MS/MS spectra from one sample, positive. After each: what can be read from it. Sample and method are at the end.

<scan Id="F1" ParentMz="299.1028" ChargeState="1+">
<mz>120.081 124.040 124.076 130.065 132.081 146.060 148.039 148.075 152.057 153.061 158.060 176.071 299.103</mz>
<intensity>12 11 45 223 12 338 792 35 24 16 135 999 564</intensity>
<annotation>"" "" "C7H10NO+" "C9H8N+" "" "C9H8NO+" "C8H6NO2+" "" "" "" "C10H8NO+" "C10H10NO2+" "precursor"</annotation>
</scan>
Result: The ion is C16H15N2O4+. Confidence 0.99. Retention 25 s.

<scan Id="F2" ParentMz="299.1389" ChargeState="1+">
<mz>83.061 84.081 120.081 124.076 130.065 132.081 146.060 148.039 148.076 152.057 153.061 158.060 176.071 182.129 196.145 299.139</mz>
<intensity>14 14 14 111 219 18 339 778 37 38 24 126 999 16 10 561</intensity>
<annotation>"" "" "" "C7H10NO+" "C9H8N+" "" "C9H8NO+" "C8H6NO2+" "" "" "" "C10H8NO+" "C10H10NO2+" "" "" "precursor"</annotation>
</scan>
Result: Ion C17H19N2O3+; neutral C17H18N2O3, RDBE 10; structure open. Retention 29 s.

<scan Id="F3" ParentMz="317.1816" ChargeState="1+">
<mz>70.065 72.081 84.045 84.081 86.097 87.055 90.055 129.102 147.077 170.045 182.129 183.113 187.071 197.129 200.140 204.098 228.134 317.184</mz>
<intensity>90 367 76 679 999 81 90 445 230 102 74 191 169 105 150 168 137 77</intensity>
<annotation>"C4H8N+" "C4H10N+" "C4H6NO+" "C5H10N+" "C5H12N+" "C3H7N2O+" "C3H8NO2+" "C6H13N2O+" "C5H11N2O3+" "C7H8NO4+" "C9H16N3O+" "C9H15N2O2+" "C7H11N2O4+" "C10H17N2O2+" "C9H18N3O2+" "C7H14N3O4+" "C10H18N3O3+ (loss of C3H7NO2)" "precursor"</annotation>
</scan>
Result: C13H25N4O5+; most likely C13H24N4O5 as [M+H]+. No structure assigned. Confidence 0.92. Retention 30 s.

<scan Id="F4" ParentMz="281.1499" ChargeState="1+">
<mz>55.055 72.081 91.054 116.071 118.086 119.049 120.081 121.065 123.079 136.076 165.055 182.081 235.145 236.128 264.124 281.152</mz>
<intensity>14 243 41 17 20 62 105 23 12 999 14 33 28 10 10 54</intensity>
<annotation>"" "C4H10N+ valine immonium" "C7H7+ benzyl/tropylium" "C5H10NO2+ (*NC(C(=O)O)C(C)C)" "C5H12NO2+ (*NC(C(=O)O)C(C)C)" "C8H7O+" "" "C8H9O+" "" "C8H10NO+ tyrosine immonium" "C9H9O3+" "C9H12NO3+ (loss of C5H9NO)" "C13H19N2O2+ (loss of CH2O2)" "C13H18NO3+ (loss of CH3NO)" "" "precursor"</annotation>
</scan>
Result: Neutral formula C14H20N2O4 ([M+H]+); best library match Tyrosyl-Valine, SMILES CC(C)C(NC(=O)C(N)Cc1ccc(O)cc1)C(=O)O. Class: Carboxylic acids and derivatives. Retention 34 s.

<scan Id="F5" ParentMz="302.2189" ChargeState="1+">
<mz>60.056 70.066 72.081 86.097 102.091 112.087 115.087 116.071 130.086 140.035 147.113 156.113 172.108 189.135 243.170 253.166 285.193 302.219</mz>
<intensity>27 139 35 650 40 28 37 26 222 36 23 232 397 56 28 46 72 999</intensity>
<annotation>"" "C4H8N+" "C4H10N+" "C5H12N+" "C5H12NO+" "C5H10N3+" "C5H11N2O+" "" "C6H12NO2+" "C6H6NO3+" "" "C7H14N3O+" "C7H14N3O2+" "C7H17N4O2+" "C12H23N2O3+ (loss of CH5N3)" "C12H21N4O2+ (loss of CH7NO)" "C13H25N4O3+ (loss of NH3)" "precursor"</annotation>
</scan>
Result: C13H28N5O3+; most likely C13H27N5O3 as [M+H]+. No structure assigned. Likely class: Carboxylic acids and derivatives. Confidence 0.98. Retention 35 s.

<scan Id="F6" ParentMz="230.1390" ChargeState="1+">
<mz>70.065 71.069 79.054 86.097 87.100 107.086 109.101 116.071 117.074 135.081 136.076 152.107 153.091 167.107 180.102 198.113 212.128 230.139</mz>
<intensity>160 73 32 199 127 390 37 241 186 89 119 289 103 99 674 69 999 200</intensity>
<annotation>"C4H8N+" "" "" "C5H12N+" "" "C8H11+" "" "C5H10NO2+" "" "C9H11O+ (loss of C2H9NO3)" "C8H10NO+ (loss of C3H10O3)" "C9H14NO+ (loss of C2H6O3)" "C9H13O2+ (loss of C2H7NO2)" "C10H15O2+ (loss of CH5NO2)" "C10H14NO2+ (loss of CH6O2)" "C10H16NO3+ (loss of CH4O)" "C11H18NO3+ (loss of H2O)" "precursor"</annotation>
</scan>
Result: C11H20NO4+; most likely C11H19NO4 as [M+H]+. No structure assigned. Confidence 0.83. Retention 43 s.

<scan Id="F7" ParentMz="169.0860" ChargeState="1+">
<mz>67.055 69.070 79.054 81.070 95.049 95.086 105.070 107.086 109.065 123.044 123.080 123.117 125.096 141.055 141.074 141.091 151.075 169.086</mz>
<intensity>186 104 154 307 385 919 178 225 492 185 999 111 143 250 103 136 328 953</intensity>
<annotation>"C5H7+" "C5H9+" "C6H7+ (loss of C3H6O3)" "C6H9+ (loss of C3H4O3)" "C6H7O+ (loss of C3H6O2)" "C7H11+ (loss of C2H2O3)" "C8H9+ (loss of CH2O2 + H2O)" "C8H11+ (loss of CH2O3)" "C7H9O+ (loss of C2H4O2)" "C7H7O2+ (loss of C2H6O)" "C8H11O+ (loss of CH2O2)" "" "" "" "" "C8H13O2+ (loss of CO)" "C9H11O2+ (loss of H2O)" "precursor"</annotation>
</scan>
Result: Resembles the [M+H]+ spectrum of Terrein (CCCC1CC(=O)C(=O)C1=O, m/z 155.0703); the precursor differs by +CH2. Formula C9H12O3, [M+H]+. The link is tentative. Retention 46 s.

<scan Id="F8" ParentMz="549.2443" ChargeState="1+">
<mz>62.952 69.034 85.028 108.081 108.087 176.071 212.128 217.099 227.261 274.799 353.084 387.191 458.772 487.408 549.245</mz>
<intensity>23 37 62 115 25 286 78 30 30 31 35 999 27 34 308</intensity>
<annotation>"" "" "C4H5O2+" "C7H10N+" "" "C10H10NO2+" "C11H18NO3+" "" "" "" "" "C21H27N2O5+" "" "" "precursor"</annotation>
</scan>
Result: C27H37N2O10+; most likely C27H36N2O10 as [M+H]+. No structure assigned. Confidence 0.94. Retention 52 s.

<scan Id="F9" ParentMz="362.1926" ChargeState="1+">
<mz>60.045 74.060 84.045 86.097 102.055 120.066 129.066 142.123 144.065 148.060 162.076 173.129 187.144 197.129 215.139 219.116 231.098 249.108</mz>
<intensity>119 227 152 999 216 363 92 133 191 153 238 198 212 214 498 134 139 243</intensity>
<annotation>"C2H6NO+" "C3H8NO+" "C4H6NO+" "C5H12N+" "C4H8NO2+" "C4H10NO3+" "C5H9N2O2+" "C8H16NO+" "C6H10NO3+" "C5H10NO4+" "C6H12NO4+" "C8H17N2O2+" "C9H19N2O2+" "C10H17N2O2+" "C10H19N2O3+" "" "C9H15N2O5+" "C9H17N2O6+"</annotation>
</scan>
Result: C15H28N3O7+; most likely C15H27N3O7 as [M+H]+. No structure assigned. Likely class: Polypeptides. Confidence 0.95. Retention 60 s.
Chance of each structure for C15H27N3O7 [M+H]+: Leu-Thr-Glu, CC(C)CC(N)C(=O)NC(C(=O)NC(CCC(=O)O)C(=O)O)C(C)O: 12%; Ile-Thr-Glu, CCC(C)C(N)C(=O)NC(C(=O)NC(CCC(=O)O)C(=O)O)C(C)O: 9%; other: 79%

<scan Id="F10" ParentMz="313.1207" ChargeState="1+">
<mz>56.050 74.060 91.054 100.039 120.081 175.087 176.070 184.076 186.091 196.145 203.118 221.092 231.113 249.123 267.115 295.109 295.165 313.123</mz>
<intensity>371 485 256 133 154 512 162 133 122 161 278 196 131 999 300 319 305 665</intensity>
<annotation>"C3H6N+" "C3H8NO+" "C7H7+" "C4H6NO2+" "C8H10N+" "C10H11N2O+" "C10H10NO2+" "C12H10NO+" "C12H12NO+" "" "C12H15N2O+" "C11H13N2O3+ (loss of C3H8OS)" "C13H15N2O2+ (loss of CH6O2S)" "C13H17N2O3+ (loss of CH4OS)" "" "" "" "precursor"</annotation>
</scan>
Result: C14H21N2O4S+; most likely C14H20N2O4S as [M+H]+. No structure assigned. Likely class: Carboxylic acids and derivatives. Confidence 0.96. Retention 61 s.
Chance of each structure for C14H20N2O4S [M+H]+: CS(=O)CCC(N)C(=O)NC(Cc1ccccc1)C(=O)O (in silico): 22%; other: 78%

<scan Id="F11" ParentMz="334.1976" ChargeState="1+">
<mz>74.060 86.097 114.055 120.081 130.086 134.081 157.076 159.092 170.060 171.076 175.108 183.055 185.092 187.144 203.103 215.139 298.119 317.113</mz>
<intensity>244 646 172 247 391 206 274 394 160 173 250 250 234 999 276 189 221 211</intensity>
<annotation>"C3H8NO+" "C5H12N+" "C5H8NO2+" "C8H10N+" "C6H12NO2+" "C5H12NO3+" "C10H9N2+" "C10H11N2+" "C11H8NO+" "C7H11N2O3+" "C7H15N2O3+" "C11H7N2O+" "C8H13N2O3+" "C9H19N2O2+" "C8H15N2O4+" "C10H19N2O3+" "" ""</annotation>
</scan>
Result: Tentative composition C14H28N3O6+. Confidence 0.80. Retention 62 s.
Chance of each structure for C14H27N3O6 [M+H]+: Ile-Thr-Thr, CCC(C)C(N)C(=O)NC(C(=O)NC(C(=O)O)C(C)O)C(C)O: 14%; Thr-Thr-Ile, CCC(C)C(NC(=O)C(NC(=O)C(N)C(C)O)C(C)O)C(=O)O: 12%; Thr-Thr-Leu, CC(C)CC(NC(=O)C(NC(=O)C(N)C(C)O)C(C)O)C(=O)O: 9%; Thr-Ile-Thr, CCC(C)C(NC(=O)C(N)C(C)O)C(=O)NC(C(=O)O)C(C)O: 7%; other: 58%

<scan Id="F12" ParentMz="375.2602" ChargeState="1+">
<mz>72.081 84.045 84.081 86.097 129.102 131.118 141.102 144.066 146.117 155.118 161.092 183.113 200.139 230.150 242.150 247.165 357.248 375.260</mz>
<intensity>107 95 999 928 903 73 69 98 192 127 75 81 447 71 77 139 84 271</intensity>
<annotation>"C4H10N+" "C4H6NO+" "C5H10N+" "C5H12N+" "C6H13N2O+" "C6H15N2O+" "C7H13N2O+" "C6H10NO3+" "C7H16NO2+" "C8H15N2O+" "C6H13N2O3+" "C9H15N2O2+" "C9H18N3O2+" "C10H20N3O3+" "C11H20N3O3+" "C11H23N2O4+" "" "precursor"</annotation>
</scan>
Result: C17H35N4O5+; most likely C17H34N4O5 as [M+H]+. No structure assigned. Likely class: Polypeptides. Confidence 0.93. Retention 64 s.

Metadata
Source given for the study: environmental samples
MS platform: Q Exactive
Method: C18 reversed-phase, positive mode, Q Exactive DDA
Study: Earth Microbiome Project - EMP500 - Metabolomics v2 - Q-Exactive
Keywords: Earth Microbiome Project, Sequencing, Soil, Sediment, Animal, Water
